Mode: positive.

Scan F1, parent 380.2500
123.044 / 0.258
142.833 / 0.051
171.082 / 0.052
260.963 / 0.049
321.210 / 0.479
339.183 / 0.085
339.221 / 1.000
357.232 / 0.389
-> No annotation. Eluted at 6.9 min.

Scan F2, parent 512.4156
59.049 / 0.016
87.044 / 0.027
89.060 / 1.000 [C4H9O2+]
97.091 / 0.014
113.140 / 0.015
133.086 / 0.704 [C6H13O3+]
177.112 / 0.147 [C8H17O4+]
239.150 / 0.024
283.175 / 0.022
327.201 / 0.251 [C14H31O8+]
357.186 / 0.018
-> Ion C26H58NO8+, likely [M+NH4]+ of C26H54O8; structure open. Class: Organooxygen compounds. Eluted at 6.9 min.
Candidates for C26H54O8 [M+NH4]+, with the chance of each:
Dodecylheptaglycol, CCCCCCCCCCCCOCCOCCOCCOCCOCCOCCOCCO: 0.30
CCCCCCCCCCC(C)OCCOCCOCCOCCOCCOCCOCCO (in silico): 0.05
none of these: 0.65

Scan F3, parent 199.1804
55.055 / 0.025
74.097 / 1.000 [C4H12N+]
83.086 / 0.042 [C6H11+]
100.076 / 0.278 [C5H10NO+]
115.083 / 0.022
199.181 / 0.305 [C11H23N2O+ precursor]
-> Ion C11H23N2O+, likely [M+H]+ of C11H22N2O; structure open. Class: Organic carbonic acids and derivatives. Eluted at 7.0 min.
Candidates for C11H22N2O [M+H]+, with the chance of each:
3-cyclohexyl-1,1-diethylurea, CCN(CC)C(=O)NC1CCCCC1: 0.20
none of these: 0.80

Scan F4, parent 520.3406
59.050 / 0.055 [C3H7O+]
86.097 / 0.203 [C5H12N+]
104.107 / 0.477 [C5H14NO+]
148.004 / 0.219
159.191 / 0.062
184.073 / 1.000 [C5H15NO4P+]
244.871 / 0.051
494.135 / 0.063
520.343 / 0.062 [C26H51NO7P+ precursor]
-> Fragments are those of a lysophosphatidylcholine. Mass fits LPC 18:2, C26H50NO7P, as [M+H]+. Eluted at 7.0 min.

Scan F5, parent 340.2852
57.070 / 0.061 [C4H9+]
60.045 / 0.383 [C2H6NO+]
69.070 / 0.085 [C5H9+]
81.070 / 0.193 [C6H9+]
83.086 / 0.110 [C6H11+]
95.086 / 0.185 [C7H11+]
97.101 / 0.196 [C7H13+]
109.101 / 0.072 [C8H13+]
142.159 / 0.072 [C9H20N+]
202.960 / 0.055
280.263 / 0.112 [C18H34NO+]
298.274 / 0.268 [C18H36NO2+]
313.715 / 0.060
340.286 / 1.000 [C20H38NO3+ precursor]
-> Ion formula C20H38NO3+; adduct and structure open. Eluted at 7.1 min.

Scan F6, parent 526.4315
52.070 / 0.017
57.070 / 0.025
89.060 / 1.000
133.086 / 0.671
136.112 / 0.027
177.112 / 0.147
208.758 / 0.024
239.151 / 0.026
327.202 / 0.318 [C14H31O8+]
396.420 / 0.030
450.690 / 0.027
-> Ion C27H60NO8+, likely [M+NH4]+ of C27H56O8; structure open. Class: Organooxygen compounds. Eluted at 7.2 min.
Candidates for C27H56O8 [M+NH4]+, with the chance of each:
CCCCCCCCCCCCCOCCOCCOCCOCCOCCOCCOCCO: 0.19
CCCCCCCCCCCC(C)OCCOCCOCCOCCOCCOCCOCCO (in silico): 0.10
none of these: 0.71

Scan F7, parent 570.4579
87.044 / 0.032
89.060 / 1.000 [C4H9O2+]
133.086 / 0.566 [C6H13O3+]
134.090 / 0.011
177.112 / 0.166 [C8H17O4+]
283.174 / 0.014
327.204 / 0.016
371.228 / 0.151 [C16H35O9+]
-> Ion C29H64NO9+, likely [M+NH4]+ of C29H60O9; structure open. Class: Organooxygen compounds. Eluted at 7.2 min.
Candidates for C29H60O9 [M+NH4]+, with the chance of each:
CCCCCCCCCCCC(C)OCCOCCOCCOCCOCCOCCOCCOCCO: 0.26
CCCCCCCCCCCCCOCCOCCOCCOCCOCCOCCOCCOCCO: 0.14
CCCCCCCCCCC(CC)OCCOCCOCCOCCOCCOCCOCCOCCO (in silico): 0.04
CCCCCCC(CCCCCC)OCCOCCOCCOCCOCCOCCOCCOCCO (in silico): 0.03
none of these: 0.53

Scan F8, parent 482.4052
89.060 / 1.000
107.070 / 0.021
133.086 / 0.523
177.112 / 0.151
178.976 / 0.012
195.123 / 0.023
283.175 / 0.348 [C12H27O7+]
365.282 / 0.014
370.052 / 0.015
376.916 / 0.015
-> Ion C25H56NO7+, likely [M+NH4]+ of C25H52O7; structure open. Class: Organooxygen compounds. Eluted at 7.2 min.
Candidates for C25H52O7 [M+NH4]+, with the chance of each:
CCCCCCCCCCCCCOCCOCCOCCOCCOCCOCCO: 0.28
CCCCCCCCCCCC(C)OCCOCCOCCOCCOCCOCCO (in silico): 0.06
none of these: 0.66

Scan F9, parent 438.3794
56.980 / 0.025
89.060 / 1.000
95.086 / 0.041 [C7H11+]
101.976 / 0.035
133.086 / 0.590
177.113 / 0.041
239.150 / 0.620 [C10H23O6+]
286.730 / 0.042
319.194 / 0.048
337.205 / 0.044
-> Ion C23H52NO6+, likely [M+NH4]+ of C23H48O6; structure open. Class: Organooxygen compounds. Eluted at 7.2 min.
Candidates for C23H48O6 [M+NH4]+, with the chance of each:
2-[2-[2-[2-(2-tridecoxyethoxy)ethoxy]ethoxy]ethoxy]ethanol, CCCCCCCCCCCCCOCCOCCOCCOCCOCCO: 0.14
CCCCCCCCCCCC(C)OCCOCCOCCOCCOCCO (in silico): 0.09
CCCCCCCC(CCCCC)OCCOCCOCCOCCOCCO: 0.03
none of these: 0.74

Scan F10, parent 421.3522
63.983 / 0.043
65.888 / 0.041
89.060 / 1.000
107.857 / 0.059
133.086 / 0.586
165.091 / 0.258 [C10H13O2+]
195.123 / 0.115 [C8H19O5+]
239.150 / 0.107
241.138 / 0.058
244.959 / 0.055
276.912 / 0.063
-> Ion C23H49O6+, likely [M+H]+ of C23H48O6; structure open. Class: Organooxygen compounds. Eluted at 7.3 min.
Candidates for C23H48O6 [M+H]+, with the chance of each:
2-[2-[2-[2-(2-tridecoxyethoxy)ethoxy]ethoxy]ethoxy]ethanol, CCCCCCCCCCCCCOCCOCCOCCOCCOCCO: 0.16
CCCCCCCCCCCC(C)OCCOCCOCCOCCOCCO (in silico): 0.08
none of these: 0.76

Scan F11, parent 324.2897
62.061 / 1.000 [C2H8NO+]
67.054 / 0.072 [C5H7+]
69.070 / 0.022
81.070 / 0.113 [C6H9+]
83.086 / 0.026
95.086 / 0.098 [C7H11+]
107.085 / 0.019
109.101 / 0.070 [C8H13+]
121.101 / 0.021
157.985 / 0.023
164.105 / 0.019
245.225 / 0.024
307.267 / 0.031
324.289 / 0.136 [C20H38NO2+ precursor]
-> [M+H]+ of NAE 18:2, C20H37NO2. Eluted at 7.5 min.

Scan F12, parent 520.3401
86.096 / 0.082 [C5H12N+]
104.107 / 0.382 [C5H14NO+]
148.004 / 0.104
164.850 / 0.053
180.898 / 0.055
184.074 / 1.000 [C5H15NO4P+]
451.974 / 0.059
488.685 / 0.060
-> LPC 18:2, C26H50NO7P, [M+H]+; lysophosphatidylcholine by its class-specific fragments. The chain is known only by its carbons and double bonds. Eluted at 7.5 min.

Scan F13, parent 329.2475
67.055 / 0.083 [C5H7+]
81.070 / 0.083 [C6H9+]
93.070 / 0.107 [C7H9+]
95.085 / 0.057 [C7H11+]
107.086 / 0.084 [C8H11+]
119.086 / 0.075 [C9H11+]
121.101 / 0.100 [C9H13+]
131.086 / 0.100 [C10H11+]
133.101 / 0.107 [C10H13+]
147.118 / 0.060 [C11H15+]
161.133 / 0.092 [C12H17+]
175.148 / 0.070 [C13H19+]
215.180 / 0.070 [C16H23+]
329.248 / 1.000 [C22H33O2+ precursor]
-> Ion formula C22H33O2+; adduct and structure open. Eluted at 7.6 min.

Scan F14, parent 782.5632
57.070 / 0.098 [C4H9+]
59.050 / 0.087 [C3H7O+]
71.086 / 0.073 [C5H11+]
81.070 / 0.052 [C6H9+]
85.101 / 0.052 [C6H13+]
86.097 / 0.476 [C5H12N+]
95.086 / 0.067 [C7H11+]
109.101 / 0.076 [C8H13+]
146.982 / 1.000 [C2H5NaO4P+]
184.074 / 0.165
334.806 / 0.046
433.399 / 0.045
495.100 / 0.047
599.500 / 0.057 [C37H68NaO4+]
-> Tentative composition C42H82NNaO8P+. Class: Glycerophospholipids. Eluted at 7.7 min.

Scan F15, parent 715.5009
59.050 / 0.087 [C3H7O+]
69.070 / 0.031
70.066 / 0.018
74.060 / 0.029
86.097 / 1.000 [C5H12N+]
116.071 / 0.239 [C5H10NO2+]
117.091 / 0.018
120.081 / 0.235 [C8H10N+]
261.160 / 0.028
263.139 / 0.129 [C14H19N2O3+]
335.166 / 0.034
380.406 / 0.020
425.324 / 0.018
435.358 / 0.173 [C26H47N2O3+]
-> Ion C40H67N4O7+, likely [M+H]+ of C40H66N4O7; structure open. Class: Polypeptides. Eluted at 7.7 min.

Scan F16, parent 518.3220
86.097 / 0.221 [C5H12N+]
104.107 / 1.000 [C5H14NO+]
123.844 / 0.030
143.029 / 0.033
146.982 / 0.298 [C2H5NaO4P+]
313.273 / 0.066 [C19H37O3+]
459.248 / 0.487 [C21H41NaO7P+]
518.320 / 0.045 [C24H50NNaO7P+ precursor]
-> Lipid LPC 16:0 (C24H50NO7P, [M+Na]+), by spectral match. Class: lysophosphatidylcholine. Eluted at 7.7 min.

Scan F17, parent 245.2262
81.070 / 0.161 [C6H9+]
91.054 / 0.128 [C7H7+]
93.070 / 0.143 [C7H9+]
95.086 / 0.193 [C7H11+]
105.070 / 0.145 [C8H9+]
107.086 / 0.133 [C8H11+]
119.086 / 0.184 [C9H11+]
121.101 / 0.171 [C9H13+]
133.101 / 0.305 [C10H13+]
135.117 / 0.126 [C10H15+]
147.117 / 0.230 [C11H15+]
161.133 / 0.279 [C12H17+]
175.149 / 0.213 [C13H19+]
245.227 / 1.000 [C18H29+ precursor]
-> Ion formula C18H29+; adduct and structure open. Eluted at 7.8 min.

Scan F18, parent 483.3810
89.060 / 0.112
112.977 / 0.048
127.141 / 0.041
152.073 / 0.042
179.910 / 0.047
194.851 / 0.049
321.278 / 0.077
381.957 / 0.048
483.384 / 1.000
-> Not annotated. Eluted at 7.8 min.

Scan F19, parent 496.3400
60.081 / 0.057 [C3H10N+]
86.097 / 0.081 [C5H12N+]
89.060 / 0.282
98.985 / 0.058 [H4O4P+]
104.107 / 0.778 [C5H14NO+]
110.872 / 0.060
155.011 / 0.116 [C3H8O5P+]
184.074 / 1.000 [C5H15NO4P+]
274.763 / 0.061
496.343 / 0.106 [C24H51NO7P+ precursor]
-> lysophosphatidylcholine; LPC 16:0; C24H50NO7P; [M+H]+. Branching and the place of the chain on the backbone are not determined. Eluted at 7.8 min.

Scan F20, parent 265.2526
55.055 / 0.125 [C4H7+]
57.070 / 0.130 [C4H9+]
67.055 / 0.247 [C5H7+]
69.070 / 0.585 [C5H9+]
81.070 / 0.405 [C6H9+]
83.086 / 0.415 [C6H11+]
95.086 / 0.582 [C7H11+]
97.101 / 0.592 [C7H13+]
109.101 / 0.336 [C8H13+]
121.101 / 0.331 [C9H13+]
123.117 / 0.117 [C9H15+]
135.117 / 0.373 [C10H15+]
247.242 / 0.379 [C18H31+]
265.252 / 1.000 [C18H33O+ precursor]
-> C18H34O2, seen as [M+H-H2O]+: FA 18:1. Eluted at 8.2 min.

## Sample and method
Source: Mus musculus
Acquired on: Q Exactive
Preparation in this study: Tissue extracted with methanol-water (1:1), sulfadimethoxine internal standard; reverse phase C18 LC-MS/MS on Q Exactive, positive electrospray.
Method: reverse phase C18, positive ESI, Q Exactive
Extract: methanol-water (1:1)
Project: ABX 3D Mouse Plates 1-16
